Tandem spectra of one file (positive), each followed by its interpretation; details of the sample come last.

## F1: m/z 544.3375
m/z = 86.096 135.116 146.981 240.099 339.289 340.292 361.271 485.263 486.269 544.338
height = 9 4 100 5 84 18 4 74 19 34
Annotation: Fragments: 339.289 C21H39O3+, 146.981 C2H5NaO4P+. Likely formula C26H52NO7P ([M+Na]+, ion C26H52NNaO7P+). Likely class: Glycerophospholipids. tR 425 s.

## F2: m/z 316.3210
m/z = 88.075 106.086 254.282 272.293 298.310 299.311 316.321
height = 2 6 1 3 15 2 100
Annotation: Main product ions: 298.310 C19H40NO+, 272.293 C17H38NO+. The ion is C19H42NO2+. tR 406 s.

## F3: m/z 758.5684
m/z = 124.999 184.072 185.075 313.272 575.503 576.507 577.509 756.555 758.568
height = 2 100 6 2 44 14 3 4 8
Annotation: Main product ions: 575.503 C37H67O4+, 184.072 C5H15NO4P+. Lipid: PC 34:2 (C42H80NO8P, [M+H]+). tR 646 s.

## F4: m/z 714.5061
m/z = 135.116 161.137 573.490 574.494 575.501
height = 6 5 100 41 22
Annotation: Fragment formulas: 575.501 C37H67O4+, 135.116 C10H15+. phosphatidylethanolamine; PE 34:3; C39H72NO8P; [M+H]+. tR 442 s.

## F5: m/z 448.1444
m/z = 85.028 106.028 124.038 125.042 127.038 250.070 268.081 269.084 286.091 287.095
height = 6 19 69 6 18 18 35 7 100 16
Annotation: Assigned ions: 286.091 C12H16NO7+, 268.081 C12H14NO6+, 250.070 C12H12NO5+, 127.038 C6H7O3+, 124.038 C6H6NO2+, 106.028 C6H4NO+. Likely formula C18H25NO12 ([M+H]+, ion C18H26NO12+). tR 30 s.
Candidates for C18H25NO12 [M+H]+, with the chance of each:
  O=C(OCC1OC(OC2(CO)OC(CO)C(O)C2O)C(O)C(O)C1O)c1cccnc1 (in silico) (0.16)
  O=C(OCC1OC(OC2OC(CO)C(O)C(O)C2O)C(O)C(O)C1O)c1cccnc1 (in silico) (0.05)
  other (0.79)

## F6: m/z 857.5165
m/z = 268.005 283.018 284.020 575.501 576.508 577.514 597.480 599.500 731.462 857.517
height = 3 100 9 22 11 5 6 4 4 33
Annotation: Likely formula C43H79O13P ([M+Na]+, ion C43H79NaO13P+). tR 560 s.

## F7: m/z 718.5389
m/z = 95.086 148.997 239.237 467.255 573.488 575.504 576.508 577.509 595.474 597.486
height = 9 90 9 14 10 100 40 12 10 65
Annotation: Fragments: 597.486 C32H70O7P+, 575.504 C37H67O4+, 573.488 C37H65O4+, 239.237 C16H31O+, 95.086 C7H11+. The ion is C39H77NO8P+. tR 666 s.

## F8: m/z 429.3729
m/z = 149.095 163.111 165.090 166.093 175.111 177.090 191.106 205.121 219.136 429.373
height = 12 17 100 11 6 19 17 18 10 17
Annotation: Fragment formulas: 205.121 C13H17O2+, 177.090 C11H13O2+, 165.090 C10H13O2+. The ion is C29H49O2+. tR 637 s.

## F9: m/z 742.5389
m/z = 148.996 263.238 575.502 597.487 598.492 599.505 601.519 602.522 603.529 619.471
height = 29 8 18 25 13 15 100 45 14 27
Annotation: Main product ions: 619.471 C34H68O7P+, 601.519 C39H69O4+, 597.487 C39H65O4+. The ion is C41H77NO8P+. tR 610 s.

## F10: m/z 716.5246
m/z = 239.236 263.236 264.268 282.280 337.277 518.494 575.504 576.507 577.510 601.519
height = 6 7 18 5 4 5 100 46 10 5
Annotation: PE 34:2, C39H74NO8P, [M+H]+; phosphatidylethanolamine by its class-specific fragments. tR 617 s.

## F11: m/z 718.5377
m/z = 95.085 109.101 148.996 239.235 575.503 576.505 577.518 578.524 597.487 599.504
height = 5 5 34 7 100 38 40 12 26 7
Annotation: PE 34:1, C39H76NO8P, [M+H]+; phosphatidylethanolamine by its class-specific fragments. tR 561 s.

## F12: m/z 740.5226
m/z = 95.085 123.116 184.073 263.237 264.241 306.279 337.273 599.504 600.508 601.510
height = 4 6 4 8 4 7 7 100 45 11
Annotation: phosphatidylethanolamine; PE 36:4; C41H74NO8P; [M+H]+. tR 433 s.

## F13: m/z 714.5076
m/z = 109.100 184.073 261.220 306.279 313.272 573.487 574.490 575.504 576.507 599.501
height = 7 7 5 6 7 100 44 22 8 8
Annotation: Fragment formulas: 575.504 C37H67O4+, 573.487 C37H65O4+, 313.272 C19H37O3+, 306.279 C20H36NO+, 261.220 C18H29O+, 109.100 C8H13+. The ion is C39H73NO8P+. tR 492 s.

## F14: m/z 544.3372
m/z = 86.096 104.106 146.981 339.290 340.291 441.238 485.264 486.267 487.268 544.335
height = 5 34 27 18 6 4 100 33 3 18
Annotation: Assigned ions: 485.264 C23H43NaO7P+, 146.981 C2H5NaO4P+, 104.106 C5H14NO+, 86.096 C5H12N+. Likely formula C26H52NO7P ([M+Na]+, ion C26H52NNaO7P+). Likely class: Glycerophospholipids. tR 433 s.

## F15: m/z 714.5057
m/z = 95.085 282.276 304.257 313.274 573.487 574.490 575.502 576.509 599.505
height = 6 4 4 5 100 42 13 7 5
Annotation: Fragments: 575.502 C37H67O4+, 573.487 C37H65O4+. phosphatidylethanolamine; PE 34:3; C39H72NO8P; [M+H]+. Only the total of carbons and double bonds is known. tR 443 s.

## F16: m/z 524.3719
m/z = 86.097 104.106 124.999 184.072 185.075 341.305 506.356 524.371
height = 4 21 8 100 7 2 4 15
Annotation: Fragments: 184.072 C5H15NO4P+, 124.999 C2H6O4P+, 104.106 C5H14NO+, 86.097 C5H12N+. lysophosphatidylcholine; LPC 18:0; C26H54NO7P; [M+H]+. tR 461 s.

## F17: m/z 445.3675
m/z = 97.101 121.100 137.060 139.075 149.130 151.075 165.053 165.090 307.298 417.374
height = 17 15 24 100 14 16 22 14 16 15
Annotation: Assigned ions: 165.053 C9H9O3+, 139.075 C8H11O2+, 137.060 C8H9O2+. The ion is C29H49O3+. tR 626 s.

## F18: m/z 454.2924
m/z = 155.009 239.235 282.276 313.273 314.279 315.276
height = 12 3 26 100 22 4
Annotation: Peaks explained: 313.273 C19H37O3+, 282.276 C18H36NO+, 155.009 C3H8O5P+. LPE 16:0, C21H44NO7P, [M+H]+; lysophosphatidylethanolamine by its class-specific fragments. tR 417 s.

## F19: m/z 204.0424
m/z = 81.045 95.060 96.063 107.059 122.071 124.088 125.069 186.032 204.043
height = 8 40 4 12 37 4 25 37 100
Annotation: Assigned ions: 186.032 C6H8N3O2S+, 122.071 C6H8N3+, 95.060 C5H7N2+. Likely formula C6H9N3O3S ([M+H]+, ion C6H10N3O3S+). tR 180 s.

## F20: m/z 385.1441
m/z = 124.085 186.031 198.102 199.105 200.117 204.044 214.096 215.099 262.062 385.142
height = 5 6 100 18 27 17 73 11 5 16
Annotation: Assigned ions: 214.096 C12H12N3O+, 200.117 C12H14N3+, 124.085 C6H10N3+. Likely formula C18H20N6O2S ([M+H]+, ion C18H21N6O2S+). tR 296 s.
Candidates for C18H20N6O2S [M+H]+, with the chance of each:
  Cc1cc(C)nc(Nc2ccc(S(=O)(=O)Nc3nc(C)cc(C)n3)cc2)n1 (in silico) (0.23)
  other (0.77)

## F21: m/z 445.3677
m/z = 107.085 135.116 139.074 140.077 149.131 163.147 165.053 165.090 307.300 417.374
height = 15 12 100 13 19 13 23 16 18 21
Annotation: The ion is C29H49O3+. tR 610 s.
Candidates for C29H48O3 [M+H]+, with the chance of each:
  Cc1c(C)c2c(c(C=O)c1O)CCC(C)(CCCC(C)CCCC(C)CCCC(C)C)O2 (0.08)
  CC(=CCC1=C(C)C(=O)C2(C)OC2(C)C1=O)CCCC(C)CCCC(C)CCCC(C)C (0.04)
  other (0.88)

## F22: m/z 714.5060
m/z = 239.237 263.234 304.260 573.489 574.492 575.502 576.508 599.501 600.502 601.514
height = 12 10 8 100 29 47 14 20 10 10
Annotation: phosphatidylethanolamine; PE 34:3; C39H72NO8P; [M+H]+. tR 506 s.

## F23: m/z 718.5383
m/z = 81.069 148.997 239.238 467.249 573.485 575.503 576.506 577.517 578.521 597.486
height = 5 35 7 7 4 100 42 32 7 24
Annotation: Assigned ions: 597.486 C32H70O7P+, 577.517 C37H69O4+, 575.503 C37H67O4+, 573.485 C37H65O4+, 239.238 C16H31O+, 81.069 C6H9+. Level 3: PE 34:1 | C39H76NO8P | [M+H]+. tR 563 s.

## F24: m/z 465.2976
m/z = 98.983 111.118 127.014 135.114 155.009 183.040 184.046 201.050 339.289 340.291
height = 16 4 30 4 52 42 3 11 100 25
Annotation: Fragments: 339.289 C21H39O3+, 183.040 C5H12O5P+, 155.009 C3H8O5P+, 127.014 C2H8O4P+. Likely formula C23H45O7P ([M+H]+, ion C23H46O7P+). tR 479 s.
Candidates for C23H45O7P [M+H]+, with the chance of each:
  CCCCCCCCC=CCCCCCCCC(=O)OCC(O)COP(=O)(O)OCC (0.48)
  CCCCCCCCC=CCCCCCCCC(=O)OCC(O)COP(=O)(OC)OC (0.19)
  other (0.33)

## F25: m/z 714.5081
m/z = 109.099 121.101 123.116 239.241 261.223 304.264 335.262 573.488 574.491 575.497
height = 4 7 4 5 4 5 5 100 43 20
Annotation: Fragment formulas: 573.488 C37H65O4+, 304.264 C20H34NO+, 121.101 C9H13+. Fragments are those of a phosphatidylethanolamine. Mass fits PE 34:3, C39H72NO8P, as [M+H]+. tR 462 s.

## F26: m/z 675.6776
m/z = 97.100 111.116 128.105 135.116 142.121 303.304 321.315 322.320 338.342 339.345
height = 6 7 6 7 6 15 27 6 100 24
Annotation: Main product ions: 338.342 C22H44NO+, 321.315 C22H41O+, 303.304 C22H39+. The ion is C44H87N2O2+. Likely class: Fatty Acyls. tR 585 s.

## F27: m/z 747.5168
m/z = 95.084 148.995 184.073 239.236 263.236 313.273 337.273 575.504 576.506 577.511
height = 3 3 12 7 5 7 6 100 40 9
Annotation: Fragment formulas: 575.504 C37H67O4+, 337.273 C21H37O3+, 313.273 C19H37O3+, 263.236 C18H31O+, 239.236 C16H31O+. Likely formula C40H75O10P ([M+H]+, ion C40H76O10P+). tR 516 s.

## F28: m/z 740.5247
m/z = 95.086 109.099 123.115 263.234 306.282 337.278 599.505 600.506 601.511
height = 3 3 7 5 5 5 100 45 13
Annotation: [M+H]+ of PE 36:4, C41H74NO8P (rule-based lipid annotation). tR 406 s.

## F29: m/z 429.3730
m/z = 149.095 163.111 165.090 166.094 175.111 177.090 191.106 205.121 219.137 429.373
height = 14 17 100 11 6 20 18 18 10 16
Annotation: Main product ions: 177.090 C11H13O2+, 165.090 C10H13O2+. The ion is C29H49O2+. Likely class: Prenol lipids. tR 639 s.
Candidates, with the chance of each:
  Cc1c(C)c2c(c(C)c1O)C=CC(C)(CCCC(C)CCCC(C)CCCC(C)C)O2 as [M+H]+ (0.12)
  Tocopherylquinone, CC1=C(C)C(=O)C(CCC(C)(O)CCCC(C)CCCC(C)CCCC(C)C)=C(C)C1=O as [M+H-H2O]+ (0.09)
  Cc1c(C)c2c(c(C)c1O)CCC(C)(CCCC(C)CCCC(C)CCCC(C)(C)O)O2 as [M+H-H2O]+ (0.04)
  13-hydroxy-alpha-tocopherol, Cc1c(C)c2c(c(C)c1O)CCC(C)(CCCC(C)CCCC(C)CCCC(C)CO)O2 as [M+H-H2O]+ (0.03)
  other (0.72)

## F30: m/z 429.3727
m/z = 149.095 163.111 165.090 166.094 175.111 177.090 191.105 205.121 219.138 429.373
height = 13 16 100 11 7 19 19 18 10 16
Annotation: Assigned ions: 205.121 C13H17O2+, 191.105 C12H15O2+, 177.090 C11H13O2+, 165.090 C10H13O2+, 163.111 C11H15O+, 149.095 C10H13O+. The ion is C29H49O2+. tR 631 s.

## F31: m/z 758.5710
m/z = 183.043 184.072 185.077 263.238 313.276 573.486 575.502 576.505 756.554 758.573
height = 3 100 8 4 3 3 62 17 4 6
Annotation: Main product ions: 575.502 C37H67O4+, 184.072 C5H15NO4P+. phosphatidylcholine; PC 34:2; C42H80NO8P; [M+H]+. tR 652 s.

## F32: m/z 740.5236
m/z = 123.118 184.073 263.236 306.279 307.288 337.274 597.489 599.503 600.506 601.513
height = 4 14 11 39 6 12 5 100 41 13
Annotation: Fragments: 601.513 C39H69O4+, 599.503 C39H67O4+, 306.279 C20H36NO+, 263.236 C18H31O+. The ion is C41H75NO8P+. tR 524 s.

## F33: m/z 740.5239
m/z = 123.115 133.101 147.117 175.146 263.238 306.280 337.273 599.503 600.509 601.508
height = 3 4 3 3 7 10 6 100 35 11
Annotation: Fragment formulas: 599.503 C39H67O4+, 337.273 C21H37O3+, 306.280 C20H36NO+. Fragments are those of a phosphatidylethanolamine. Mass fits PE 36:4, C41H74NO8P, as [M+H]+. tR 399 s.

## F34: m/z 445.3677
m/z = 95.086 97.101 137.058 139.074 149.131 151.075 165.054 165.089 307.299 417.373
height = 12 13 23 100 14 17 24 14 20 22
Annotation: Fragments: 165.054 C9H9O3+, 139.074 C8H11O2+, 137.058 C8H9O2+. The ion is C29H49O3+. tR 624 s.

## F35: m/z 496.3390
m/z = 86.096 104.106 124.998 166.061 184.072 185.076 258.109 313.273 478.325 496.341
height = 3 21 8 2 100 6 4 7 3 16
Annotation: Assigned ions: 313.273 C19H37O3+, 184.072 C5H15NO4P+, 124.998 C2H6O4P+, 104.106 C5H14NO+. Fragments are those of a lysophosphatidylcholine. Mass fits LPC 16:0, C24H50NO7P, as [M+H]+. tR 423 s.

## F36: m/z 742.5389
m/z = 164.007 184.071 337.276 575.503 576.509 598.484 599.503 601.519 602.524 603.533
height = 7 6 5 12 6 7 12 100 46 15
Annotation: Peaks explained: 603.533 C39H71O4+, 601.519 C39H69O4+, 599.503 C39H67O4+, 575.503 C37H67O4+. The ion is C41H77NO8P+. Likely class: Glycerophospholipids. tR 575 s.

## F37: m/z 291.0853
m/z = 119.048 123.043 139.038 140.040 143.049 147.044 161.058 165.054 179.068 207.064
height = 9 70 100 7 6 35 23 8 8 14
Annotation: Main product ions: 139.038 C7H7O3+, 123.043 C7H7O2+. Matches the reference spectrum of epicatechin. Formula C15H14O6, ion [M+H]+, structure Oc1cc(O)c2c(c1)OC(c1ccc(O)c(O)c1)C(O)C2. Stereochemistry is not determined. tR 105 s.

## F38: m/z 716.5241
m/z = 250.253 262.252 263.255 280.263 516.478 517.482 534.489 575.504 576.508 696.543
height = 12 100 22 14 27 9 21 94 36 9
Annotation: PE 34:2, C39H74NO8P, [M+H]+; phosphatidylethanolamine by its class-specific fragments. tR 593 s.

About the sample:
Source given for the study: food metagenome
Mass spectrometer: maXis
This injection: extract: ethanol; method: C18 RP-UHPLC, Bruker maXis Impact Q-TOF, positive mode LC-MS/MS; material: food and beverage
Study: Global Foodomics dataset 3500
